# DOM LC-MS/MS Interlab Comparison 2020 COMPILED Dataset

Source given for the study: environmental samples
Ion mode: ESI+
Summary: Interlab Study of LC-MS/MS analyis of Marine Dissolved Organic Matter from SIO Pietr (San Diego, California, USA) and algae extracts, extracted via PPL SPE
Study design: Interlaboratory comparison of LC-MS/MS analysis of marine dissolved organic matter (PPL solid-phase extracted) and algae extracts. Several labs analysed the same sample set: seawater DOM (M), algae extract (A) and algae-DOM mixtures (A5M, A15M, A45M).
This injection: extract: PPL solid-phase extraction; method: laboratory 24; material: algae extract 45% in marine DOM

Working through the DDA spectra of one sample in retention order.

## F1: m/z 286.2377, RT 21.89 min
1) 57.070=994 [C4H9+]
2) 85.065=3550 [C5H9O+]
3) 109.101=925 [C8H13+]
4) 135.117=837 [C10H15+]
5) 191.179=1783 [C14H23+ loss of C2H9NO3]
6) 209.190=10000 [C14H25O+ loss of C2H7NO2]
7) 255.196=4490 [C15H27O3+ loss of CH5N]
8) 269.211=2277 [C16H29O3+ loss of NH3]
Best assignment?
The ion is C16H32NO3+.

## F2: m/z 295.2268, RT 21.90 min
1) 81.070=2810 [C6H9+]
2) 93.070=2655 [C7H9+]
3) 95.086=3067 [C7H11+]
4) 107.049=2582 [C7H7O+]
5) 109.101=2414 [C8H13+]
6) 133.101=3268 [C10H13+]
7) 147.080=2697 [C10H11O+]
8) 151.112=3719 [C10H15O+]
9) 161.133=3402 [C12H17+]
10) 165.091=2915 [C10H13O2+]
11) 171.117=2655
12) 185.132=3608
13) 203.143=2801
14) 213.128=3386
15) 217.159=2640 [C15H21O+ loss of C3H10O2]
16) 231.138=5054
17) 235.169=5299 [C15H23O2+ loss of C3H8O]
18) 263.165=9081
19) 263.200=3181 [C17H27O2+ loss of CH4O]
20) 277.216=10000 [C18H29O2+ loss of H2O]
21) 281.174=3989
22) 295.228=5130 [C18H31O3+ (precursor)]
Best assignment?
The ion is C18H31O3+.

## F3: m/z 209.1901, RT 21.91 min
1) 57.070=4875 [C4H9+]
2) 81.070=548 [C6H9+]
3) 85.065=10000 [C5H9O+]
4) 93.070=518 [C7H9+]
5) 95.086=717 [C7H11+]
6) 107.086=457 [C8H11+]
7) 109.101=2234 [C8H13+]
8) 135.117=2443 [C10H15+ loss of C4H10O]
9) 149.132=574 [C11H17+ loss of C3H8O]
10) 177.127=461
11) 191.179=2180 [C14H23+ loss of H2O]
12) 209.190=7773 [C14H25O+ (precursor)]
What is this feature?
The ion is C14H25O+.

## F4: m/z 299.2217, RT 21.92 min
1) 69.070=1731 [C5H9+]
2) 81.070=2072 [C6H9+]
3) 83.086=1731 [C6H11+]
4) 95.086=3010 [C7H11+]
5) 97.101=2190 [C7H13+]
6) 109.101=3181 [C8H13+]
7) 113.096=3364 [C7H13O+]
8) 119.086=1633 [C9H11+]
9) 121.101=1815 [C9H13+]
10) 133.101=2659 [C10H13+]
11) 147.117=1906 [C11H15+]
12) 151.112=1625 [C10H15O+]
13) 189.164=1666 [C14H21+]
14) 203.180=2245 [C15H23+ loss of C2H8O4]
15) 221.190=3088 [C15H25O+ loss of C2H6O3]
16) 231.174=2163 [C16H23O+ loss of CH8O3]
17) 235.170=2285 [C15H23O2+ loss of C2H8O2]
18) 239.201=1571 [C15H27O2+ loss of C2H4O2]
19) 249.185=10000 [C16H25O2+ loss of CH6O2]
20) 267.196=7368 [C16H27O3+ loss of CH4O]
21) 281.212=5923 [C17H29O3+ loss of H2O]
22) 285.206=2769 [C16H29O4+ loss of CH2]
What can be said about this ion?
C17H31O4+; most likely C17H30O4 as [M+H]+. No structure assigned.

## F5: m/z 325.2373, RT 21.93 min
1) 83.085=775 [C6H11+]
2) 95.086=1377 [C7H11+]
3) 109.101=1465 [C8H13+]
4) 121.101=878 [C9H13+]
5) 123.080=844 [C8H11O+]
6) 123.117=835 [C9H15+]
7) 125.096=1070 [C8H13O+]
8) 133.101=1310 [C10H13+]
9) 135.117=715 [C10H15+]
10) 147.117=749 [C11H15+]
11) 149.096=828 [C10H13O+]
12) 167.107=952 [C10H15O2+]
13) 173.133=728 [C13H17+]
14) 229.195=816 [C17H25+ loss of C2H8O4]
15) 247.206=1727 [C17H27O+ loss of C2H6O3]
16) 257.190=1052 [C18H25O+ loss of CH8O3]
17) 265.158=1835
18) 265.216=988 [C17H29O2+ loss of C2H4O2]
19) 275.201=4067 [C18H27O2+ loss of CH6O2]
20) 293.211=10000 [C18H29O3+ loss of CH4O]
21) 307.226=1241 [C19H31O3+ loss of H2O]
22) 325.237=986 [C19H33O4+ (precursor)]
What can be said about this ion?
C19H33O4+; most likely C19H32O4 as [M+H]+. No structure assigned.

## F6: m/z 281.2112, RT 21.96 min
1) 71.086=1201 [C5H11+]
2) 81.070=1488 [C6H9+]
3) 93.070=1230 [C7H9+]
4) 95.086=2520 [C7H11+]
5) 107.086=1371 [C8H11+]
6) 109.101=1761 [C8H13+]
7) 111.081=1649 [C7H11O+]
8) 119.086=1422 [C9H11+]
9) 121.101=1443 [C9H13+]
10) 133.101=1781 [C10H13+]
11) 137.096=2244 [C9H13O+]
12) 147.117=1687 [C11H15+]
13) 151.112=3729 [C10H15O+]
14) 161.132=1456 [C12H17+]
15) 189.164=1588 [C14H21+ loss of C3H8O3]
16) 203.180=2272 [C15H23+ loss of C2H6O3]
17) 207.175=1328 [C14H23O+ loss of C3H6O2]
18) 221.190=1422 [C15H25O+ loss of C2H4O2]
19) 231.175=3095 [C16H23O+ loss of CH6O2]
20) 249.185=8929 [C16H25O2+ loss of CH4O]
21) 263.201=1164 [C17H27O2+ loss of H2O]
22) 281.211=10000 [C17H29O3+ (precursor)]
What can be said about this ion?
The ion is C17H29O3+.

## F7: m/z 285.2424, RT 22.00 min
1) 67.054=2605 [C5H7+]
2) 69.070=3984 [C5H9+]
3) 81.070=5957 [C6H9+]
4) 83.086=3625 [C6H11+]
5) 95.086=9653 [C7H11+]
6) 97.101=5352 [C7H13+]
7) 107.086=2133 [C8H11+]
8) 109.101=6558 [C8H13+]
9) 111.117=2703 [C8H15+]
10) 119.085=2534 [C9H11+]
11) 121.101=2761 [C9H13+]
12) 123.117=3599 [C9H15+]
13) 133.101=3303 [C10H13+]
14) 135.117=3530 [C10H15+]
15) 137.133=3403 [C10H17+]
16) 147.117=2422 [C11H15+]
17) 151.149=2861 [C11H19+]
18) 161.133=3071
19) 175.148=2637
20) 217.195=10000 [C16H25+ loss of CH8O3]
21) 235.206=5938 [C16H27O+ loss of CH6O2]
22) 253.180=2329
Identity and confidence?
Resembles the [M+H]+ spectrum of Methyl 12-hydroxyoctadecanoate (CCCCCCC(O)CCCCCCCCCCC(=O)OC, m/z 315.2894); the precursor differs by -C2H6. Formula C17H32O3, [M+H]+. Treat the relationship as a lead only.

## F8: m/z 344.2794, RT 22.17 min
1) 81.070=1235 [C6H9+]
2) 83.086=1036 [C6H11+]
3) 93.070=1458 [C7H9+]
4) 97.101=1349 [C7H13+]
5) 99.080=1156 [C6H11O+]
6) 107.086=950 [C8H11+]
7) 125.096=2593 [C8H13O+]
8) 135.117=960 [C10H15+]
9) 139.112=1218 [C9H15O+]
10) 151.112=936 [C10H15O+]
11) 153.091=1007 [C9H13O2+]
12) 161.133=1233 [C12H17+]
13) 163.112=1086 [C11H15O+]
14) 165.128=1066 [C11H17O+]
15) 173.117=1466 [C9H17O3+]
16) 203.128=3130 [C10H19O4+]
17) 259.206=1024 [C18H27O+ loss of CH11NO3]
18) 277.216=10000 [C18H29O2+ loss of CH9NO2]
19) 291.233=1154 [C19H31O2+ loss of 2 H2O + NH3]
20) 295.228=2382 [C18H31O3+ loss of CH7NO]
21) 308.230=2396
22) 309.243=7656 [C19H33O3+ loss of H2O + NH3]
Annotation?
Tentative composition C19H38NO4+.

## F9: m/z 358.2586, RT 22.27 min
1) 62.029=414
2) 81.070=551 [C6H9+]
3) 100.105=457
4) 135.117=844 [C10H15+]
5) 137.060=832 [C8H9O2+]
6) 149.096=646 [C10H13O+]
7) 216.070=2571
8) 245.153=925 [C16H21O2+]
9) 269.922=546
10) 277.180=10000 [C17H25O3+ loss of C2H11NO2]
11) 291.195=1024 [C18H27O3+ loss of CH9NO2]
12) 295.190=973 [C17H27O4+ loss of C2H9NO]
13) 301.728=557
14) 309.206=1605 [C18H29O4+ loss of CH7NO]
Identity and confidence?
C19H36NO5+; most likely C19H32O5 as [M+NH4]+. No structure assigned.
Possible structures for C19H32O5 [M+NH4]+ (probability): COC(=O)CCCCCCCCCCC1(OC)OC(=O)C(C)=C1C (0.17) | not listed (0.83)

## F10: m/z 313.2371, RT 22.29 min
1) 81.070=1793 [C6H9+]
2) 83.086=1720 [C6H11+]
3) 85.101=2168 [C6H13+]
4) 91.054=10000 [C7H7+]
5) 93.070=1725 [C7H9+]
6) 95.086=2563 [C7H11+]
7) 107.086=1317 [C8H11+]
8) 109.101=1558 [C8H13+]
9) 113.096=4194 [C7H13O+]
10) 121.101=1438 [C9H13+]
11) 133.101=5444 [C10H13+]
12) 135.117=1323 [C10H15+]
13) 147.117=1237 [C11H15+]
14) 149.023=5088
15) 151.112=3142 [C10H15O+]
16) 165.127=1823 [C11H17O+]
17) 235.205=1669 [C16H27O+ loss of C2H6O3]
18) 249.185=3152 [C16H25O2+ loss of C2H8O2]
19) 259.206=1273 [C18H27O+ loss of 3 H2O]
20) 263.201=5713 [C17H27O2+ loss of CH6O2]
21) 277.217=2273 [C18H29O2+ loss of 2 H2O]
22) 281.211=4863 [C17H29O3+ loss of CH4O]
What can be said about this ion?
The ion is C18H33O4+.

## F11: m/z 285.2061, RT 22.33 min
1) 81.070=1431 [C6H9+]
2) 83.086=1293 [C6H11+]
3) 95.086=1699 [C7H11+]
4) 97.101=1094 [C7H13+]
5) 109.101=1766 [C8H13+]
6) 119.086=1626 [C9H11+]
7) 121.101=1331 [C9H13+]
8) 133.101=2198 [C10H13+]
9) 135.117=1277 [C10H15+]
10) 137.097=1360 [C9H13O+]
11) 137.133=1096 [C10H17+]
12) 151.149=1456 [C11H19+]
13) 161.133=1565
14) 175.148=4834 [C13H19+]
15) 185.133=1490 [C14H17+]
16) 193.159=2141 [C13H21O+ loss of C3H8O3]
17) 203.143=3279 [C14H19O+ loss of C2H10O3]
18) 217.196=2434
19) 221.154=10000 [C14H21O2+ loss of C2H8O2]
20) 235.169=2024 [C15H23O2+ loss of CH6O2]
21) 235.206=1991
22) 253.180=3789 [C15H25O3+ loss of CH4O]
Best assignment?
C16H29O4+; most likely C16H28O4 as [M+H]+. No structure assigned.

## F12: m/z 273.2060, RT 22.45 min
1) 81.070=1002 [C6H9+]
2) 83.086=1282 [C6H11+]
3) 95.086=859 [C7H11+]
4) 97.065=588 [C6H9O+]
5) 97.101=1098 [C7H13+]
6) 107.086=1359 [C8H11+]
7) 109.101=522 [C8H13+]
8) 111.081=684 [C7H11O+]
9) 121.101=1320 [C9H13+]
10) 123.117=516 [C9H15+]
11) 125.096=596 [C8H13O+]
12) 135.117=591 [C10H15+]
13) 139.148=450 [C10H19+]
14) 149.133=635 [C11H17+]
15) 163.148=9443 [C12H19+]
16) 181.159=8736 [C12H21O+ loss of C3H8O3]
17) 191.143=953 [C13H19O+ loss of C2H10O3]
18) 209.154=598 [C13H21O2+ loss of C2H8O2]
19) 213.185=10000 [C13H25O2+ loss of C2H4O2]
20) 218.265=527
21) 223.170=545 [C14H23O2+ loss of CH6O2]
22) 259.191=2837 [C14H27O4+ loss of CH2]
What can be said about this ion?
C15H29O4+; most likely C15H28O4 as [M+H]+. No structure assigned.
